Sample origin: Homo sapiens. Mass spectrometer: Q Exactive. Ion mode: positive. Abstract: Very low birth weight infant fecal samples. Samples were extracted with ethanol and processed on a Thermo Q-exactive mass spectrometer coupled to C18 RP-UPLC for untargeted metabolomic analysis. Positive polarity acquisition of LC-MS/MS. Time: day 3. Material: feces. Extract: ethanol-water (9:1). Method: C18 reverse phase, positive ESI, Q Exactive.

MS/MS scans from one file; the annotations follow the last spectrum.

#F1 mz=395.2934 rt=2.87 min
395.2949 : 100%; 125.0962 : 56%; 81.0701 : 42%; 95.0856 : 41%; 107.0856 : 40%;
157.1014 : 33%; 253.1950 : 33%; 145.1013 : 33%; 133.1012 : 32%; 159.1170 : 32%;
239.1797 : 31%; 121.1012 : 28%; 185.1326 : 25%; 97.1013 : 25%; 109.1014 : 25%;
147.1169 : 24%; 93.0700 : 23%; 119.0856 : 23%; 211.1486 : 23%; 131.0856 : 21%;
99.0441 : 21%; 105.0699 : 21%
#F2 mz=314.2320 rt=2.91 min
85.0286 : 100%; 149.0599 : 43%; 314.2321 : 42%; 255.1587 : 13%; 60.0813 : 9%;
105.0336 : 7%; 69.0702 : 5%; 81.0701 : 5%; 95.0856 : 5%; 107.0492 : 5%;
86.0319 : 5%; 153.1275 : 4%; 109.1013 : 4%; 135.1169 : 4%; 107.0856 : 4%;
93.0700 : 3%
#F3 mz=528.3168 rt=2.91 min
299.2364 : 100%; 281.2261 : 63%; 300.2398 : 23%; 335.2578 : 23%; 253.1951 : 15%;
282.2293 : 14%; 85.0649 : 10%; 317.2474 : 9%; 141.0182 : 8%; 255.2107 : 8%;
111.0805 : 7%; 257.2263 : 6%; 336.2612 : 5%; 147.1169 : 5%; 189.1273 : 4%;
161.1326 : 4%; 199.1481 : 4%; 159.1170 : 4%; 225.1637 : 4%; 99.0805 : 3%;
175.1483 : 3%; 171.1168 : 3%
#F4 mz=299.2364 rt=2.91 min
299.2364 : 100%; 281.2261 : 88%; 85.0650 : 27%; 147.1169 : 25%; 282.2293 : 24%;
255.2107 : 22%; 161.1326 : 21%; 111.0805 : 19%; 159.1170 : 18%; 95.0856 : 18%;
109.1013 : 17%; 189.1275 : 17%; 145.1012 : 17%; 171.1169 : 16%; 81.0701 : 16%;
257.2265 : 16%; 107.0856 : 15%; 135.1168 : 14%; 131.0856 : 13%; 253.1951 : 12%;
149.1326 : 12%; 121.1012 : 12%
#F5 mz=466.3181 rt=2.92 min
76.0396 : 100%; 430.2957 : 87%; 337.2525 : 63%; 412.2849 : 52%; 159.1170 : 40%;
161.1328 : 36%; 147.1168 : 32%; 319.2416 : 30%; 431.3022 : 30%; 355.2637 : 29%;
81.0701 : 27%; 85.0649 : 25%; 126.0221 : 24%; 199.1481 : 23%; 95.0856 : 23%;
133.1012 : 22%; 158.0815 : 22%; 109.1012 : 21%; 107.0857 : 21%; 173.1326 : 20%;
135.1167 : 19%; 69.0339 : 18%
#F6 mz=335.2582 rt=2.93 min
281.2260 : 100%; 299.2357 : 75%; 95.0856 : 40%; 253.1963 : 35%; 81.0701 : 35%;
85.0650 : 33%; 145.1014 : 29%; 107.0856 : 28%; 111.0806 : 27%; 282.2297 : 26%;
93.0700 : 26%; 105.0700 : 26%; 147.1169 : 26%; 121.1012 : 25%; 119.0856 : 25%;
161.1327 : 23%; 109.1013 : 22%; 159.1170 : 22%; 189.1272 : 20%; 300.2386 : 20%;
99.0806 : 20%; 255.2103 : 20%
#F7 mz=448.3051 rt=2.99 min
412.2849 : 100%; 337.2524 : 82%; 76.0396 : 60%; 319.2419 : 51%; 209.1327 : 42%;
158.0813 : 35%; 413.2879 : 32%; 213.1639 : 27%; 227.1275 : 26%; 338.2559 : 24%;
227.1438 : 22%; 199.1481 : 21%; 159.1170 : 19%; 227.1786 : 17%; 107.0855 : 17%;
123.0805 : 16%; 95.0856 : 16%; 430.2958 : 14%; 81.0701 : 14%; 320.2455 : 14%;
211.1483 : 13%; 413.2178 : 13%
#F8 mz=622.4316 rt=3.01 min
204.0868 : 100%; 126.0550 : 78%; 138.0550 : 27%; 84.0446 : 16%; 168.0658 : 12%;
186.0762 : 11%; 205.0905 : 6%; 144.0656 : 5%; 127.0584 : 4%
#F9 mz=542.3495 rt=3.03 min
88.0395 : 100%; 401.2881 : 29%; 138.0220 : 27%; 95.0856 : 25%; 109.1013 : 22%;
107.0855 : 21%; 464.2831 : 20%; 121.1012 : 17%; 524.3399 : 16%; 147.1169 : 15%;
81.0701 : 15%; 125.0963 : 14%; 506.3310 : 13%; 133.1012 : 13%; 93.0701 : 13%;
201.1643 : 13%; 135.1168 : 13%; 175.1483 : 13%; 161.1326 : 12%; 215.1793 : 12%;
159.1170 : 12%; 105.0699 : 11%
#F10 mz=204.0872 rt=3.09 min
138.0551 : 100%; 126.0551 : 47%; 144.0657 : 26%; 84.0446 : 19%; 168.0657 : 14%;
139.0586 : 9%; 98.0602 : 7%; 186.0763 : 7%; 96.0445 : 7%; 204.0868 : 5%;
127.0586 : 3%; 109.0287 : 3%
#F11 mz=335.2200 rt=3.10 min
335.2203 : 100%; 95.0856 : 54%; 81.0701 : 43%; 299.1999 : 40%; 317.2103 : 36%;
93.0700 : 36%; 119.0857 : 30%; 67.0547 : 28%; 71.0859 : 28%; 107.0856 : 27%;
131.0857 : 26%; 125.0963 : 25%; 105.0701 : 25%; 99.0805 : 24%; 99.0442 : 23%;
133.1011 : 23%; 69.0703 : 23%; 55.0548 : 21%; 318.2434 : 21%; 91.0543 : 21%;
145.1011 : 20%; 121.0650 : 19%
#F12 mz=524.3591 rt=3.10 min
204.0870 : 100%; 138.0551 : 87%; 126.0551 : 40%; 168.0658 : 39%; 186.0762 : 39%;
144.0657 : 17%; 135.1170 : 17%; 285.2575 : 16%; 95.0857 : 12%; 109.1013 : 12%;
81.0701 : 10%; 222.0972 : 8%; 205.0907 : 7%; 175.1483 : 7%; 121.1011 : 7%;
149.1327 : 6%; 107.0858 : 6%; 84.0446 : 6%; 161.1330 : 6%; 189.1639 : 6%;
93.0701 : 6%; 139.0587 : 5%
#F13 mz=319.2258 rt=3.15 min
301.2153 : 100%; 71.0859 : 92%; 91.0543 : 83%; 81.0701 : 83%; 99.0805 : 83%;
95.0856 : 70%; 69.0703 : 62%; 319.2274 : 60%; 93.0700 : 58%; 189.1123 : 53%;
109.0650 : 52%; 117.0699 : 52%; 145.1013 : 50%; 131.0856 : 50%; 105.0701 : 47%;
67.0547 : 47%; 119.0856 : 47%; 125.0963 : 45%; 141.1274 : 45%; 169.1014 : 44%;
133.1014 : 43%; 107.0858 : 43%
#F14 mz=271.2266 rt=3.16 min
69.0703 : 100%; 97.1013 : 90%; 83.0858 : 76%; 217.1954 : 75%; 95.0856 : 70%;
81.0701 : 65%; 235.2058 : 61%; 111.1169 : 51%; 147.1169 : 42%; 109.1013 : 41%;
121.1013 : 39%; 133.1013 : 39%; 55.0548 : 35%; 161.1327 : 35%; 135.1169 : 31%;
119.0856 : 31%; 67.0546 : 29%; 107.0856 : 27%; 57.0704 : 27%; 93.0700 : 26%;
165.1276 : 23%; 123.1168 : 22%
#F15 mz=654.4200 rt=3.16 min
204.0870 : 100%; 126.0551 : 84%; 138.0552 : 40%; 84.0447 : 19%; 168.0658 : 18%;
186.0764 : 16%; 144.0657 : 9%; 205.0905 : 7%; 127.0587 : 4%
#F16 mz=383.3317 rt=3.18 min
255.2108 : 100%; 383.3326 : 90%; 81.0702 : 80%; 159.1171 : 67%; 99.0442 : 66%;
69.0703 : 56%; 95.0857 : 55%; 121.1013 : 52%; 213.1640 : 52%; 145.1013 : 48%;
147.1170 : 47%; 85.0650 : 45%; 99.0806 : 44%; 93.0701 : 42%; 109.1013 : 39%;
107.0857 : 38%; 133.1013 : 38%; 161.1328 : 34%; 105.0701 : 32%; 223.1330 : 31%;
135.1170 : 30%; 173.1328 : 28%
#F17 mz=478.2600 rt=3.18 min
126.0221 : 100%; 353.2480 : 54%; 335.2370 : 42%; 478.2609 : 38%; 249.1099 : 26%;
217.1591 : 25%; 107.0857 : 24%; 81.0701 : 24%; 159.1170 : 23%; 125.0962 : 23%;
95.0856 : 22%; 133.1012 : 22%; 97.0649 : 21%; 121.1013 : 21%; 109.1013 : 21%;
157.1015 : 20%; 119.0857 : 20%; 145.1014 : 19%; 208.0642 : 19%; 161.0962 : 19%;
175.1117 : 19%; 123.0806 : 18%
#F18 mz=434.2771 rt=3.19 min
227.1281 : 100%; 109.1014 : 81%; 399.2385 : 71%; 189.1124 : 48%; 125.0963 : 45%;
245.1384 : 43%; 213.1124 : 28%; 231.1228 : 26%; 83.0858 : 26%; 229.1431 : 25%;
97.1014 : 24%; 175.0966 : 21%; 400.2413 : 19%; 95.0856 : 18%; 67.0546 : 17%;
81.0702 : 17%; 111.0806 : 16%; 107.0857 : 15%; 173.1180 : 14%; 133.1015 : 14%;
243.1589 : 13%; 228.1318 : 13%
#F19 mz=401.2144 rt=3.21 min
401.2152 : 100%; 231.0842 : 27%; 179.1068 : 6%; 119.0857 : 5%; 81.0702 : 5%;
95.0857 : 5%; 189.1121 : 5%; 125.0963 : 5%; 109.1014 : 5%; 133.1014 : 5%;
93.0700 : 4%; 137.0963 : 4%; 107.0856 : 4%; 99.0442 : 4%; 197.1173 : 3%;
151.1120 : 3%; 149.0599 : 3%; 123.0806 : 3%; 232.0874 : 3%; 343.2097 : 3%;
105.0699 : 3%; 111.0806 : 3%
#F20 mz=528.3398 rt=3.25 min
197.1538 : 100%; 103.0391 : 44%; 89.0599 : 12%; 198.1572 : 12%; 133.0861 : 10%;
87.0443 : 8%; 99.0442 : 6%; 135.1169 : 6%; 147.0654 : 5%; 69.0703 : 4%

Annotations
F1 (395.2934): The ion is C27H39O2+.
Peak formulas, by exact mass: 81.0701 = C6H9+ | 93.0700 = C7H9+ | 95.0856 = C7H11+ | 97.1013 = C7H13+ | 99.0441 = C5H7O2+ | 105.0699 = C8H9+ | 107.0856 = C8H11+ | 109.1014 = C8H13+ | 119.0856 = C9H11+ | 121.1012 = C9H13+ | 125.0962 = C8H13O+ | 131.0856 = C10H11+ | 133.1012 = C10H13+ | 145.1013 = C11H13+ | 147.1169 = C11H15+ | 157.1014 = C12H13+ | 159.1170 = C12H15+ | 185.1326 = C14H17+ | 211.1486 = C16H19+ (loss of C11H20O2) | 239.1797 = C18H23+ (loss of C9H16O2) | 253.1950 = C19H25+ (loss of C8H14O2) | 395.2949 = C27H39O2+ precursor
Structure candidates, most likely first: Calcipotriol, C=C1C(=CC=C2CCCC3(C)C2CCC3C(C)C=CC(O)C2CC2)CC(O)CC1O as [M+H-H2O]+ 7% | Cryptogenin, CC(CO)CCC(=O)C(C)C1C(=O)CC2C3CC=C4CC(O)CCC4(C)C3CCC21C as [M+H-2H2O]+ 4% | none of these 89%
F2 (314.2320): Lipid: CAR 10:1 (C17H31NO4, [M+H]+).
Peak formulas, by exact mass: 60.0813 = C3H10N+ | 69.0702 = C5H9+ | 81.0701 = C6H9+ | 85.0286 = C4H5O2+ | 95.0856 = C7H11+ | 105.0336 = C7H5O+ | 107.0492 = C7H7O+ | 109.1013 = C8H13+ | 149.0599 = C9H9O2+ (loss of C8H23NO2) | 153.1275 = C10H17O+ (loss of C7H15NO3) | 255.1587 = C14H23O4+ (loss of C3H9N) | 314.2321 = C17H32NO4+ precursor
F3 (528.3168): C27H46NO9+; most likely C27H42O9 as [M+NH4]+. No structure assigned. Class: Steroids and steroid derivatives.
Peak formulas, by exact mass: 85.0649 = C5H9O+ | 111.0805 = C7H11O+ | 141.0182 = C6H5O4+ | 147.1169 = C11H15+ | 161.1326 = C12H17+ | 189.1273 = C13H17O+ | 253.1951 = C19H25+ | 255.2107 = C19H27+ | 257.2263 = C19H29+ | 281.2261 = C21H29+ | 299.2364 = C21H31O+ | 317.2474 = C21H33O2+ | 335.2578 = C21H35O3+ (loss of C6H11NO6)
F4 (299.2364): The ion is C21H31O+. Class: Steroids and steroid derivatives. May be an in-source fragment of F3.
Peak formulas, by exact mass: 81.0701 = C6H9+ | 85.0650 = C5H9O+ | 95.0856 = C7H11+ | 107.0856 = C8H11+ (loss of C13H20O) | 109.1013 = C8H13+ (loss of C13H18O) | 111.0805 = C7H11O+ (loss of C14H20) | 121.1012 = C9H13+ (loss of C12H18O) | 131.0856 = C10H11+ (loss of C11H20O) | 135.1168 = C10H15+ (loss of C11H16O) | 145.1012 = C11H13+ (loss of C10H18O) | 147.1169 = C11H15+ (loss of C10H16O) | 149.1326 = C11H17+ (loss of C10H14O) | 159.1170 = C12H15+ (loss of C9H16O) | 161.1326 = C12H17+ (loss of C9H14O) | 171.1169 = C13H15+ (loss of C8H16O) | 189.1275 = C13H17O+ (loss of C8H14) | 253.1951 = C19H25+ (loss of C2H6O) | 255.2107 = C19H27+ (loss of C2H4O) | 257.2265 = C19H29+ (loss of C2H2O) | 281.2261 = C21H29+ (loss of H2O) | 299.2364 = C21H31O+ precursor
F5 (466.3181): C26H43NO6, [M+H]+: glycohyocholic acid or an isomer (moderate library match). CC(CCC(=O)NCC(=O)O)C1CCC2C3C(O)C(O)C4CC(O)CCC4(C)C3CCC12C The spectrum does not separate it from glycocholic acid (CC(CCC(=O)NCC(=O)O)C1CCC2C3C(O)CC4CC(O)CCC4(C)C3CC(O)C12C). (Lipids and lipid-like molecules / Steroids and steroid derivatives).
Peak formulas, by exact mass: 76.0396 = C2H6NO2+ | 81.0701 = C6H9+ | 85.0649 = C5H9O+ | 95.0856 = C7H11+ | 107.0857 = C8H11+ | 109.1012 = C8H13+ | 133.1012 = C10H13+ | 135.1167 = C10H15+ | 147.1168 = C11H15+ | 159.1170 = C12H15+ | 161.1328 = C12H17+ | 173.1326 = C13H17+ | 199.1481 = C15H19+ | 337.2525 = C24H33O+ (loss of C2H11NO5) | 412.2849 = C26H38NO3+ (loss of 3 H2O) | 430.2957 = C26H40NO4+ (loss of 2 H2O)
F6 (335.2582): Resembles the [M+H-H2O]+ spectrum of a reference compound (CC1CCC2(CO)C(C(=O)O)=CCCC2C1(C)CCC(CO)CCO, m/z 337.2373); the precursor differs by +CH2 -O. (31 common, 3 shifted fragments) That gives C21H35O3+. The scaffold is a hypothesis. Co-elutes with F3, which gives this ion as a fragment: possibly formed in the source.
Peak formulas, by exact mass: 81.0701 = C6H9+ | 85.0650 = C5H9O+ | 93.0700 = C7H9+ | 95.0856 = C7H11+ | 105.0700 = C8H9+ | 107.0856 = C8H11+ | 109.1013 = C8H13+ | 111.0806 = C7H11O+ | 119.0856 = C9H11+ | 121.1012 = C9H13+ | 145.1014 = C11H13+ (loss of C10H22O3) | 147.1169 = C11H15+ (loss of C10H20O3) | 159.1170 = C12H15+ (loss of C9H20O3) | 161.1327 = C12H17+ (loss of C9H18O3) | 255.2103 = C19H27+ (loss of C2H8O3) | 281.2260 = C21H29+ (loss of 3 H2O) | 299.2357 = C21H31O+ (loss of 2 H2O)
F7 (448.3051): The ion is C26H42NO5+. Class: Steroids and steroid derivatives.
Peak formulas, by exact mass: 76.0396 = C2H6NO2+ | 81.0701 = C6H9+ | 95.0856 = C7H11+ | 107.0855 = C8H11+ | 123.0805 = C8H11O+ | 158.0813 = C7H12NO3+ | 159.1170 = C12H15+ | 199.1481 = C15H19+ | 209.1327 = C16H17+ | 211.1483 = C16H19+ | 213.1639 = C16H21+ | 227.1275 = C12H19O4+ | 227.1438 = C16H19O+ | 227.1786 = C17H23+ | 319.2419 = C24H31+ (loss of C2H11NO5) | 337.2524 = C24H33O+ (loss of C2H9NO4) | 412.2849 = C26H38NO3+ (loss of 2 H2O) | 430.2958 = C26H40NO4+ (loss of H2O)
F8 (622.4316): The ion is C35H60NO8+. Class: Steroids and steroid derivatives.
Peak formulas, by exact mass: 84.0446 = C4H6NO+ | 126.0550 = C6H8NO2+ | 138.0550 = C7H8NO2+ | 144.0656 = C6H10NO3+ | 168.0658 = C8H10NO3+ | 186.0762 = C8H12NO4+ | 204.0868 = C8H14NO5+
F9 (542.3495): C29H52NO6S+; most likely C29H51NO6S as [M+H]+. No structure assigned. Class: Steroids and steroid derivatives.
Peak formulas, by exact mass: 81.0701 = C6H9+ | 88.0395 = C3H6NO2+ | 93.0701 = C7H9+ | 95.0856 = C7H11+ | 105.0699 = C8H9+ | 107.0855 = C8H11+ | 109.1013 = C8H13+ | 121.1012 = C9H13+ | 125.0963 = C8H13O+ | 133.1012 = C10H13+ | 135.1168 = C10H15+ | 138.0220 = C3H8NO3S+ | 147.1169 = C11H15+ | 159.1170 = C12H15+ | 161.1326 = C12H17+ | 175.1483 = C13H19+ | 201.1643 = C15H21+ | 215.1793 = C16H23+ | 464.2831 = C26H42NO4S+ (loss of C3H10O2) | 506.3310 = C29H48NO4S+ (loss of 2 H2O) | 524.3399 = C29H50NO5S+ (loss of H2O)
F10 (204.0872): The ion is C8H14NO5+. Class: Organooxygen compounds. Possibly formed in the source. Co-elutes with F12, which gives this ion as a fragment: possibly formed in the source.
Peak formulas, by exact mass: 84.0446 = C4H6NO+ (loss of C4H8O4) | 96.0445 = C5H6NO+ (loss of C3H8O4) | 98.0602 = C5H8NO+ (loss of C3H6O4) | 126.0551 = C6H8NO2+ (loss of C2H6O3) | 138.0551 = C7H8NO2+ (loss of CH6O3) | 144.0657 = C6H10NO3+ (loss of C2H4O2) | 168.0657 = C8H10NO3+ (loss of 2 H2O) | 186.0763 = C8H12NO4+ (loss of H2O) | 204.0868 = C8H14NO5+ precursor
F11 (335.2200): The ion is C20H31O4+.
Peak formulas, by exact mass: 55.0548 = C4H7+ | 67.0547 = C5H7+ | 69.0703 = C5H9+ | 71.0859 = C5H11+ | 81.0701 = C6H9+ | 91.0543 = C7H7+ | 93.0700 = C7H9+ | 95.0856 = C7H11+ | 99.0442 = C5H7O2+ | 99.0805 = C6H11O+ | 105.0701 = C8H9+ | 107.0856 = C8H11+ | 119.0857 = C9H11+ | 121.0650 = C8H9O+ | 125.0963 = C8H13O+ | 131.0857 = C10H11+ | 133.1011 = C10H13+ | 145.1011 = C11H13+ (loss of C9H18O4) | 299.1999 = C20H27O2+ (loss of 2 H2O) | 317.2103 = C20H29O3+ (loss of H2O) | 335.2203 = C20H31O4+ precursor
F12 (524.3591): C29H50NO7+; most likely C29H49NO7 as [M+H]+. No structure assigned.
Peak formulas, by exact mass: 81.0701 = C6H9+ | 84.0446 = C4H6NO+ | 93.0701 = C7H9+ | 95.0857 = C7H11+ | 107.0858 = C8H11+ | 109.1013 = C8H13+ | 121.1011 = C9H13+ | 126.0551 = C6H8NO2+ | 135.1170 = C10H15+ | 138.0551 = C7H8NO2+ | 144.0657 = C6H10NO3+ | 149.1327 = C11H17+ | 161.1330 = C12H17+ | 168.0658 = C8H10NO3+ | 175.1483 = C13H19+ | 186.0762 = C8H12NO4+ | 189.1639 = C14H21+ | 204.0870 = C8H14NO5+ | 222.0972 = C8H16NO6+ | 285.2575 = C21H33+
Structure candidates for C29H49NO7 [M+H]+, most likely first: CC(=O)NC1C(OC(C)C2CCC3C4CCC5CC(O)CCC5(C)C4CCC23C)OC(CO)C(O)C1O (in silico) 8% | CC(=O)NC1C(OC2CCC3(C)C(CCC4C3CCC3(C)C(C(C)O)CCC43)C2)OC(CO)C(O)C1O (in silico) 8% | none of these 84%
F13 (319.2258): The ion is C20H31O3+.
Peak formulas, by exact mass: 67.0547 = C5H7+ | 69.0703 = C5H9+ | 71.0859 = C5H11+ | 81.0701 = C6H9+ | 91.0543 = C7H7+ | 93.0700 = C7H9+ | 95.0856 = C7H11+ | 99.0805 = C6H11O+ | 105.0701 = C8H9+ | 107.0858 = C8H11+ | 109.0650 = C7H9O+ | 117.0699 = C9H9+ | 119.0856 = C9H11+ | 125.0963 = C8H13O+ (loss of C12H18O2) | 131.0856 = C10H11+ (loss of C10H20O3) | 133.1014 = C10H13+ (loss of C10H18O3) | 141.1274 = C9H17O+ (loss of C11H14O2) | 145.1013 = C11H13+ (loss of C9H18O3) | 169.1014 = C13H13+ (loss of C7H18O3) | 301.2153 = C20H29O2+ (loss of H2O) | 319.2274 = C20H31O3+ precursor
F14 (271.2266): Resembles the [M+H]+ spectrum of 16-hydroxypalmitic acid (O=C(O)CCCCCCCCCCCCCCCO, m/z 273.2424); the precursor differs by -H2. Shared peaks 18, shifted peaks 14. Ion C16H31O3+, neutral C16H30O3. Suggests two fewer hydrogens (one more ring or double bond). The formula is firmer than the structure.
Peak formulas, by exact mass: 55.0548 = C4H7+ | 57.0704 = C4H9+ | 67.0546 = C5H7+ | 69.0703 = C5H9+ | 81.0701 = C6H9+ (loss of C10H22O3) | 83.0858 = C6H11+ (loss of C10H20O3) | 93.0700 = C7H9+ (loss of C9H22O3) | 95.0856 = C7H11+ (loss of C9H20O3) | 97.1013 = C7H13+ (loss of C9H18O3) | 107.0856 = C8H11+ (loss of C8H20O3) | 109.1013 = C8H13+ (loss of C8H18O3) | 111.1169 = C8H15+ (loss of C8H16O3) | 119.0856 = C9H11+ (loss of C7H20O3) | 121.1013 = C9H13+ (loss of C7H18O3) | 123.1168 = C9H15+ (loss of C7H16O3) | 133.1013 = C10H13+ (loss of C6H18O3) | 135.1169 = C10H15+ (loss of C6H16O3) | 147.1169 = C11H15+ (loss of C5H16O3) | 217.1954 = C16H25+ (loss of 3 H2O) | 235.2058 = C16H27O+ (loss of 2 H2O)
F15 (654.4200): The ion is C35H60NO10+.
Peak formulas, by exact mass: 84.0447 = C4H6NO+ | 126.0551 = C6H8NO2+ | 138.0552 = C7H8NO2+ | 144.0657 = C6H10NO3+ | 168.0658 = C8H10NO3+ | 186.0764 = C8H12NO4+ | 204.0870 = C8H14NO5+
F16 (383.3317): Best ion formula, uncertain: C27H43O+. Class: Steroids and steroid derivatives.
Peak formulas, by exact mass: 69.0703 = C5H9+ | 81.0702 = C6H9+ | 85.0650 = C5H9O+ | 93.0701 = C7H9+ | 95.0857 = C7H11+ | 99.0806 = C6H11O+ | 105.0701 = C8H9+ | 107.0857 = C8H11+ | 109.1013 = C8H13+ | 121.1013 = C9H13+ | 133.1013 = C10H13+ | 135.1170 = C10H15+ | 145.1013 = C11H13+ | 147.1170 = C11H15+ | 159.1171 = C12H15+ | 161.1328 = C12H17+ | 173.1328 = C13H17+ | 213.1640 = C16H21+ (loss of C11H22O) | 255.2108 = C19H27+ (loss of C8H16O) | 383.3326 = C27H43O+ precursor
F17 (478.2600): C26H40NO5S+; most likely C26H39NO5S as [M+H]+. No structure assigned. Class: Steroids and steroid derivatives.
Peak formulas, by exact mass: 81.0701 = C6H9+ | 95.0856 = C7H11+ | 97.0649 = C6H9O+ | 107.0857 = C8H11+ | 109.1013 = C8H13+ | 119.0857 = C9H11+ | 121.1013 = C9H13+ | 123.0806 = C8H11O+ | 125.0962 = C8H13O+ | 126.0221 = C2H8NO3S+ | 133.1012 = C10H13+ | 145.1014 = C11H13+ | 157.1015 = C12H13+ | 159.1170 = C12H15+ | 161.0962 = C11H13O+ | 175.1117 = C12H15O+ | 208.0642 = C7H14NO4S+ | 217.1591 = C15H21O+ | 335.2370 = C24H31O+ (loss of C2H9NO4S) | 353.2480 = C24H33O2+ (loss of C2H7NO3S) | 478.2609 = C26H40NO5S+ precursor
Structure candidates, most likely first: CC(CCC(=O)NCCS(=O)(=O)O)C1CCC2C3C=CC4=CC(=O)CCC4(C)C3CCC12C as [M+H]+ (in silico) 16% | CC(CCC(=O)NCCS(=O)(=O)O)C1CCC2C3C(O)CC4=CC(=O)CCC4(C)C3CCC12C as [M+H-H2O]+ 5% | none of these 79%
F18 (434.2771): C21H40NO8+; most likely C21H36O8 as [M+NH4]+. No structure assigned.
Peak formulas, by exact mass: 67.0546 = C5H7+ | 81.0702 = C6H9+ | 83.0858 = C6H11+ | 95.0856 = C7H11+ | 97.1014 = C7H13+ | 107.0857 = C8H11+ | 109.1014 = C8H13+ | 111.0806 = C7H11O+ | 125.0963 = C8H13O+ | 133.1015 = C10H13+ | 173.1180 = C9H17O3+ | 175.0966 = C8H15O4+ | 189.1124 = C9H17O4+ | 213.1124 = C11H17O4+ | 227.1281 = C12H19O4+ | 229.1431 = C12H21O4+ | 231.1228 = C11H19O5+ | 243.1589 = C13H23O4+ (loss of C8H17NO4) | 245.1384 = C12H21O5+ (loss of C9H19NO3) | 399.2385 = C21H35O7+ (loss of H2O + NH3)
F19 (401.2144): C18H34NaO8+; most likely C18H34O8 as [M+Na]+. No structure assigned.
Peak formulas, by exact mass: 81.0702 = C6H9+ | 93.0700 = C7H9+ | 95.0857 = C7H11+ | 99.0442 = C5H7O2+ | 105.0699 = C8H9+ | 107.0856 = C8H11+ | 109.1014 = C8H13+ | 111.0806 = C7H11O+ | 119.0857 = C9H11+ | 123.0806 = C8H11O+ | 125.0963 = C8H13O+ | 133.1014 = C10H13+ | 137.0963 = C9H13O+ | 149.0599 = C9H9O2+ | 151.1120 = C10H15O+ | 179.1068 = C11H15O2+ | 189.1121 = C9H17O4+ | 197.1173 = C11H17O3+ | 231.0842 = C8H16NaO6+ (loss of C10H18O2) | 401.2152 = C18H34NaO8+ precursor
F20 (528.3398): C24H50NO11+; most likely C24H46O11 as [M+NH4]+. No structure assigned.
Peak formulas, by exact mass: 87.0443 = C4H7O2+ | 89.0599 = C4H9O2+ | 99.0442 = C5H7O2+ | 103.0391 = C4H7O3+ | 133.0861 = C6H13O3+ | 135.1169 = C10H15+ | 147.0654 = C6H11O4+ | 197.1538 = C12H21O2+
